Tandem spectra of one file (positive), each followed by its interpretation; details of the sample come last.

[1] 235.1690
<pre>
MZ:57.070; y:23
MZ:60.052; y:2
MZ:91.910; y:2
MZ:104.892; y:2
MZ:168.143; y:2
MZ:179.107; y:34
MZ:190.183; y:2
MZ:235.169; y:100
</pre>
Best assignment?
C15H23O2+; most likely C15H22O2 as [M+H]+. No structure assigned. Estimated probability 0.97. Retention 6.3 min.
Candidates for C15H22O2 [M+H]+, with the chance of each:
3,5-Ditert-butyl-4-hydroxybenzaldehyde, CC(C)(C)c1cc(C=O)cc(C(C)(C)C)c1O (0.46)
3,5-Di-tert-butylsalicylaldehyde, CC(C)(C)c1cc(C=O)c(O)c(C(C)(C)C)c1 (0.07)
something else (0.47)
Fragment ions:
235.169 C15H23O2+ precursor
179.107 C11H15O2+ (loss of C4H8)
57.070 C4H9+ (loss of C11H14O2)

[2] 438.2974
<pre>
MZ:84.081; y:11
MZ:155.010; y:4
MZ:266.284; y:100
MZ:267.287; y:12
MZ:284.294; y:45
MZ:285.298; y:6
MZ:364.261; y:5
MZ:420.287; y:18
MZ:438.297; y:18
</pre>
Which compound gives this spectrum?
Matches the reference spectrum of LPE O-16:1: C21H44NO6P, ion [M+H]+. Retention 6.4 min.
Fragment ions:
438.297 C21H45NO6P+ precursor
420.287 C21H43NO5P+ (loss of H2O)
364.261 C18H39NO4P+ (loss of C3H6O2)
284.294 C18H38NO+ (loss of C3H7O5P)
266.284 C18H36N+ (loss of C3H9O6P)
155.010 C3H8O5P+
84.081 C5H10N+

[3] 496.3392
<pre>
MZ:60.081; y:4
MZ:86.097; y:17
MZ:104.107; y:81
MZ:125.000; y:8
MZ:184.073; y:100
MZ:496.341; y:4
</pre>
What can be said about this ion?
[M+H]+ of LPC 16:0, C24H50NO7P (rule-based lipid annotation). Retention 6.3 min.
Fragment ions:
496.341 C24H51NO7P+ precursor
184.073 C5H15NO4P+
125.000 C2H6O4P+
104.107 C5H14NO+
86.097 C5H12N+
60.081 C3H10N+

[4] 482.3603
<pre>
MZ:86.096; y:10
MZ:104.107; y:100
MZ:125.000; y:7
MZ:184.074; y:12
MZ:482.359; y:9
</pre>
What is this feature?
[M+H]+ of LPC O-16:0, C24H52NO6P; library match, given at the level the spectrum supports. Compound class: ether lysophosphatidylcholine. Retention 6.4 min.
Fragment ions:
482.359 C24H53NO6P+ precursor
184.074 C5H15NO4P+
125.000 C2H6O4P+
104.107 C5H14NO+
86.096 C5H12N+

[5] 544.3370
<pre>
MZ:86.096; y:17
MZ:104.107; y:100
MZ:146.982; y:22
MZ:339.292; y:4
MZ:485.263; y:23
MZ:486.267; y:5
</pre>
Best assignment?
[M+Na]+ of LPC 18:1, C26H52NO7P; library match, given at the level the spectrum supports. The chain is known only by its carbons and double bonds. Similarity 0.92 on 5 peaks. Retention 6.4 min.
Fragment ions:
485.263 C23H43NaO7P+ (loss of C3H9N)
146.982 C2H5NaO4P+
104.107 C5H14NO+
86.096 C5H12N+

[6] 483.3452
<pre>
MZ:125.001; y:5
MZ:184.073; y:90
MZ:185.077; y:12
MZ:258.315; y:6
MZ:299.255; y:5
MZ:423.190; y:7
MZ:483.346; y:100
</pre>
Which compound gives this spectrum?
No confident match or formula. Retention 5.8 min.

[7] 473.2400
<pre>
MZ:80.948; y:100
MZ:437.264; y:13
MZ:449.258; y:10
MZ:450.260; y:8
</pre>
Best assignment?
Unknown. Retention 5.8 min.

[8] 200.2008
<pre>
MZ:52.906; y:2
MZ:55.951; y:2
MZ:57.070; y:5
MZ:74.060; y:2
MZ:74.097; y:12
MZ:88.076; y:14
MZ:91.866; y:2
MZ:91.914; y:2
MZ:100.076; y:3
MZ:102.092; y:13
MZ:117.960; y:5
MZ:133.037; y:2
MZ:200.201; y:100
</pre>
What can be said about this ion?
C12H26NO+; most likely C12H25NO as [M+H]+. No structure assigned. Estimated probability 0.97. Retention 6.0 min.
Candidates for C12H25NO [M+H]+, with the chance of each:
N,N-diethyloctanamide, CCCCCCCC(=O)N(CC)CC (0.09)
Dodecanamide, CCCCCCCCCCCC(N)=O (0.07)
something else (0.84)
Fragment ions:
200.201 C12H26NO+ precursor
102.092 C5H12NO+ (loss of C7H14)
100.076 C5H10NO+ (loss of C7H16)
88.076 C4H10NO+ (loss of C8H16)
74.097 C4H12N+ (loss of C8H14O)
74.060 C3H8NO+ (loss of C9H18)
57.070 C4H9+ (loss of C8H17NO)

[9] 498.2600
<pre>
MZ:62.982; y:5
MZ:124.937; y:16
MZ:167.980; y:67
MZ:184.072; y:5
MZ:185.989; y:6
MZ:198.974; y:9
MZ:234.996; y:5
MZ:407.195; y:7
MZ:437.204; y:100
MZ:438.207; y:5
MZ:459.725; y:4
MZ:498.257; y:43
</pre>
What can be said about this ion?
Unassigned. Retention 6.2 min.

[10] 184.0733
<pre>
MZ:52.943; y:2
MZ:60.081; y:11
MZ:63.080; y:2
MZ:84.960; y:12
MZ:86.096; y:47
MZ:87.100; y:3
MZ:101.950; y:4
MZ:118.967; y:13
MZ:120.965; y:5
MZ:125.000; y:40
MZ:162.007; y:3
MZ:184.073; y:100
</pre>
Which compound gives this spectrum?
The ion is C5H15NO4P+. Likely class: Organonitrogen compounds. Estimated probability 1.00. Retention 6.3 min.
Fragment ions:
184.073 C5H15NO4P+ precursor
125.000 C2H6O4P+ (loss of C3H9N)
86.096 C5H12N+ (loss of H3PO4)
60.081 C3H10N+ (loss of C2H5O4P)

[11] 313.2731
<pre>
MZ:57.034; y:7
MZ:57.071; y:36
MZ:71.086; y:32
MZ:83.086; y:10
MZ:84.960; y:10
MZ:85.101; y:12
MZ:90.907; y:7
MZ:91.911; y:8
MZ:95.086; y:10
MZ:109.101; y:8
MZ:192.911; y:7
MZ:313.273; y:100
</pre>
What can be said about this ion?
The ion is C19H37O3+. Likely class: Glycerolipids. Estimated probability 1.00. Retention 6.4 min.
Fragment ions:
313.273 C19H37O3+ precursor
109.101 C8H13+
95.086 C7H11+
85.101 C6H13+
83.086 C6H11+
71.086 C5H11+
57.071 C4H9+
57.034 C3H5O+

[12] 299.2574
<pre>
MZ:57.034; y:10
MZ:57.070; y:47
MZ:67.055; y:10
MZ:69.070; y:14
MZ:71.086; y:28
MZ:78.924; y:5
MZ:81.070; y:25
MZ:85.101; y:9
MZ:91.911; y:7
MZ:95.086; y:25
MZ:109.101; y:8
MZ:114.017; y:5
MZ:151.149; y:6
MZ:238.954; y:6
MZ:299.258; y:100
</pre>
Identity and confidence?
The ion is C18H35O3+. Estimated probability 1.00. Retention 6.0 min.
Fragment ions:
299.258 C18H35O3+ precursor
151.149 C11H19+ (loss of C7H16O3)
109.101 C8H13+ (loss of C10H22O3)
95.086 C7H11+
85.101 C6H13+
81.070 C6H9+
71.086 C5H11+
69.070 C5H9+
67.055 C5H7+
57.070 C4H9+
57.034 C3H5O+

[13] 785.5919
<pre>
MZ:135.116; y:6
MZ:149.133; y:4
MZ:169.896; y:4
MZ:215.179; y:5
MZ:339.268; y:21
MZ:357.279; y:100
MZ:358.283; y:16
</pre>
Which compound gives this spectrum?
The ion is C48H81O8+. Likely class: Steroids and steroid derivatives. Estimated probability 0.99. Retention 5.8 min.
Candidates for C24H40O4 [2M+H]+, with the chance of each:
Deoxycholic acid, CC(CCC(=O)O)C1CCC2C3CCC4CC(O)CCC4(C)C3CC(O)C12C (0.30)
something else (0.70)
Fragment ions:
357.279 C24H37O2+
339.268 C24H35O+
215.179 C16H23+
149.133 C11H17+
135.116 C10H15+

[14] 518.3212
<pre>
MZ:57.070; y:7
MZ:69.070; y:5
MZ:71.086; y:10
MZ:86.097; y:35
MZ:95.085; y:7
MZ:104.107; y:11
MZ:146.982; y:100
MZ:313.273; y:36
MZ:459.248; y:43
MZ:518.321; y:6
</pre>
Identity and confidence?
Level 3: C24H50NO7P | [M+Na]+ | LPC 16:0 or isomer. (lysophosphatidylcholine). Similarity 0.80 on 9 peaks. Retention 6.2 min.
Fragment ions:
518.321 C24H50NNaO7P+ precursor
459.248 C21H41NaO7P+ (loss of C3H9N)
313.273 C19H37O3+
146.982 C2H5NaO4P+
104.107 C5H14NO+
95.085 C7H11+
86.097 C5H12N+
71.086 C5H11+
69.070 C5H9+
57.070 C4H9+

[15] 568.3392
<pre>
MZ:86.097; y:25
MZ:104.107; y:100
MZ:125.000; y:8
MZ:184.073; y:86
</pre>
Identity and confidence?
[M+H]+ of LPC 22:6, C30H50NO7P (rule-based lipid annotation). Retention 6.0 min.
Fragment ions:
184.073 C5H15NO4P+
125.000 C2H6O4P+
104.107 C5H14NO+
86.097 C5H12N+

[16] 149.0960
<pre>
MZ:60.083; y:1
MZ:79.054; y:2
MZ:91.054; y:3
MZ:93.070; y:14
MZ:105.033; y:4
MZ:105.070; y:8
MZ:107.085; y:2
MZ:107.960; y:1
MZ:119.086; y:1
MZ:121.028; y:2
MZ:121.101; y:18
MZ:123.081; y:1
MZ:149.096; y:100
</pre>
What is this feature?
The ion is C10H13O+. Estimated probability 1.00. Retention 5.8 min.
Fragment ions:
149.096 C10H13O+ precursor
123.081 C8H11O+ (loss of C2H2)
121.101 C9H13+ (loss of CO)
119.086 C9H11+ (loss of CH2O)
107.085 C8H11+ (loss of C2H2O)
105.070 C8H9+ (loss of C2H4O)
105.033 C7H5O+ (loss of C3H8)
93.070 C7H9+ (loss of C3H4O)
91.054 C7H7+ (loss of C3H6O)
79.054 C6H7+ (loss of C4H6O)

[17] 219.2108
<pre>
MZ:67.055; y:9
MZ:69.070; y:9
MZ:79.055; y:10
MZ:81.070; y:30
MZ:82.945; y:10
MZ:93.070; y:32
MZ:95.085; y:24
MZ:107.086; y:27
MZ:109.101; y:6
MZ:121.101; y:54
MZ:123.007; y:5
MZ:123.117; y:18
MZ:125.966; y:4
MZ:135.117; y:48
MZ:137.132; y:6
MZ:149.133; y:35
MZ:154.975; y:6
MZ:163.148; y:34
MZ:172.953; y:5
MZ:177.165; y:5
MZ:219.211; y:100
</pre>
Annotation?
The ion is C16H27+. Estimated probability 1.00. Retention 6.2 min.
Fragment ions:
219.211 C16H27+ precursor
177.165 C13H21+ (loss of C3H6)
163.148 C12H19+ (loss of C4H8)
149.133 C11H17+ (loss of C5H10)
137.132 C10H17+ (loss of C6H10)
135.117 C10H15+ (loss of C6H12)
123.117 C9H15+ (loss of C7H12)
121.101 C9H13+ (loss of C7H14)
109.101 C8H13+ (loss of C8H14)
107.086 C8H11+ (loss of C8H16)
95.085 C7H11+ (loss of C9H16)
93.070 C7H9+ (loss of C9H18)
81.070 C6H9+ (loss of C10H18)
79.055 C6H7+ (loss of C10H20)
69.070 C5H9+ (loss of C11H18)
67.055 C5H7+ (loss of C11H20)

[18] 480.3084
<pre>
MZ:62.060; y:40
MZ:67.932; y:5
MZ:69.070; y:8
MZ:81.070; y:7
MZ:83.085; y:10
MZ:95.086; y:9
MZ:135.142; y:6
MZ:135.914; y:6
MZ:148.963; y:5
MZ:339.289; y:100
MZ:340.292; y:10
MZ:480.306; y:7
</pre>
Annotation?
LPE 18:1, C23H46NO7P, [M+H]+; lysophosphatidylethanolamine by its class-specific fragments. Retention 6.3 min.
Fragment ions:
480.306 C23H47NO7P+ precursor
339.289 C21H39O3+ (loss of C2H8NO4P)
148.963 C3H2O5P+
95.086 C7H11+
83.085 C6H11+
81.070 C6H9+
69.070 C5H9+
62.060 C2H8NO+

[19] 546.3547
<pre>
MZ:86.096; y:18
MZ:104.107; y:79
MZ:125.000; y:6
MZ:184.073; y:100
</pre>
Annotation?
Lipid: LPC 20:3 (C28H52NO7P, [M+H]+). Retention 6.3 min.
Fragment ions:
184.073 C5H15NO4P+
125.000 C2H6O4P+
104.107 C5H14NO+
86.096 C5H12N+

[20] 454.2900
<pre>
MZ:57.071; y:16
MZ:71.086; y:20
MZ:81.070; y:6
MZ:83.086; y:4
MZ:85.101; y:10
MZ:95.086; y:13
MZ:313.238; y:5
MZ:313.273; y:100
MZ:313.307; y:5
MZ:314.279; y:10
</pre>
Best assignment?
lysophosphatidylethanolamine; LPE 16:0; C21H44NO7P; [M+H]+. Retention 6.1 min.
Fragment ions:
313.273 C19H37O3+ (loss of C2H8NO4P)
313.238 C18H33O4+ (loss of C3H12NO3P)
95.086 C7H11+
85.101 C6H13+
83.086 C6H11+
81.070 C6H9+
71.086 C5H11+
57.071 C4H9+

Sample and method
Organism: Rattus
Instrument: Q Exactive
Preparation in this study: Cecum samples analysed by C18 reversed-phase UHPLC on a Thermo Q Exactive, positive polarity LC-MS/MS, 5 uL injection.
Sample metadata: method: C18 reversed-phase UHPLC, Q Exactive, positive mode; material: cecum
Title: SEED - Rat Cecum
MassIVE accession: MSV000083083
